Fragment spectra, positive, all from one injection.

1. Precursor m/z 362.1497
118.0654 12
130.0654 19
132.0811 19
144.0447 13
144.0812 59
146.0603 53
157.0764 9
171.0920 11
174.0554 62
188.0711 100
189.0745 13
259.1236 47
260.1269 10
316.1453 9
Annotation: Fragments: 188.0711 C11H10NO2+, 174.0554 C10H8NO2+. Likely formula C21H19N3O3 ([M+H]+, ion C21H20N3O3+). Retention 11.2 min.
Ranked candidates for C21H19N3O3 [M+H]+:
Indole-3-acetyl-L-tryptophan, O=C(Cc1c[nH]c2ccccc12)NC(Cc1c[nH]c2ccccc12)C(=O)O, p=0.17
O=C(CNC(Cc1c[nH]c2ccccc12)C(=O)O)c1c[nH]c2ccccc12 (in silico), p=0.06
something else, p=0.77

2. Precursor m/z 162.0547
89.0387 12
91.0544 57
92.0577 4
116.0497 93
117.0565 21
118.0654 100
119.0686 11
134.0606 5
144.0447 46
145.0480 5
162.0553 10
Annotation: Fragment formulas: 118.0654 C8H8N+, 116.0497 C8H6N+, 91.0544 C7H7+. [M+H]+ of Indole-3-carboxylic acid (C9H7NO2); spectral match. O=C(O)c1c[nH]c2ccccc12. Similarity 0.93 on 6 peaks. Retention 10.9 min.

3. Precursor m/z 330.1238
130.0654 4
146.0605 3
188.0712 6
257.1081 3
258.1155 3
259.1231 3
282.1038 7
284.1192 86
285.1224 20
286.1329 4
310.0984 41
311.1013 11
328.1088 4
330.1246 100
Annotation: Peaks explained: 284.1192 C19H14N3+, 282.1038 C19H12N3+, 188.0712 C11H10NO2+, 130.0654 C9H8N+. Likely formula C20H15N3O2 ([M+H]+, ion C20H16N3O2+). Retention 11.0 min.
Ranked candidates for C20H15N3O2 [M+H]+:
O=C(O)C1Cc2c([nH]c3ccccc23)C(c2c[nH]c3ccccc23)=N1 (in silico), p=0.16
O=C1NC(O)C2=C1N1c3ccccc3CC1c1[nH]c3ccccc3c12, p=0.06
something else, p=0.78

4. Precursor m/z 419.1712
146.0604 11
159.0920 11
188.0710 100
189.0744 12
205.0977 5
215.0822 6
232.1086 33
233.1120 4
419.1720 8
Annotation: Likely formula C23H22N4O4 ([M+H]+, ion C23H23N4O4+). Likely class: Carboxylic acids and derivatives. Retention 11.1 min.

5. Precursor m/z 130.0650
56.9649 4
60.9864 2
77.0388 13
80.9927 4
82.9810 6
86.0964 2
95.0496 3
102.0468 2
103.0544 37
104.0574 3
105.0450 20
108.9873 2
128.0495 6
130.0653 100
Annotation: The ion is C9H8N+. Possibly formed in the source. Retention 10.7 min.

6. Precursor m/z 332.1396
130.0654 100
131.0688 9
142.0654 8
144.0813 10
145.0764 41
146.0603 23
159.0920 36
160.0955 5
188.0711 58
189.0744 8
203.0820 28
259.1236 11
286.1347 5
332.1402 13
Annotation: Likely formula C20H17N3O2 ([M+H]+, ion C20H18N3O2+). Retention 10.7 min.
Ranked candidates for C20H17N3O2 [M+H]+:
O=C(O)C1Cc2c([nH]c3ccccc23)C(c2c[nH]c3ccccc23)N1, p=0.07
O=C(O)C(Cc1c[nH]c2ccccc12)N=Cc1c[nH]c2ccccc12, p=0.05
something else, p=0.88

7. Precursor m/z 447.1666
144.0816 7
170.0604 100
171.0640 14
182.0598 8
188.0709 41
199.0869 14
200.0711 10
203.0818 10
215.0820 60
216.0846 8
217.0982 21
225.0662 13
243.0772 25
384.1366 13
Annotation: Likely formula C24H22N4O5 ([M+H]+, ion C24H23N4O5+). Retention 10.5 min.

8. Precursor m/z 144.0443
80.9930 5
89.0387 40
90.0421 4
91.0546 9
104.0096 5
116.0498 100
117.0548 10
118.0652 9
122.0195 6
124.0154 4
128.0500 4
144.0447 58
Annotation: Main product ions: 116.0498 C8H6N+, 89.0387 C7H5+. The ion is C9H6NO+. Retention 10.8 min.
Ranked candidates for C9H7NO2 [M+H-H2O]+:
Indole-3-carboxylic acid, O=C(O)c1c[nH]c2ccccc12, p=0.14
something else, p=0.86

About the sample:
MS platform: maXis
Study design: Paired omics dataset of Pseudomonas, Streptomyces and Nocardia strains grown in different media, with medium controls and blanks. Metabolites were profiled by LC-MS for molecular networking.
Preparation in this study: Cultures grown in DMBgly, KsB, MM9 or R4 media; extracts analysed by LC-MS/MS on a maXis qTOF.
Medium: DMBgly
Run type: medium control
Study: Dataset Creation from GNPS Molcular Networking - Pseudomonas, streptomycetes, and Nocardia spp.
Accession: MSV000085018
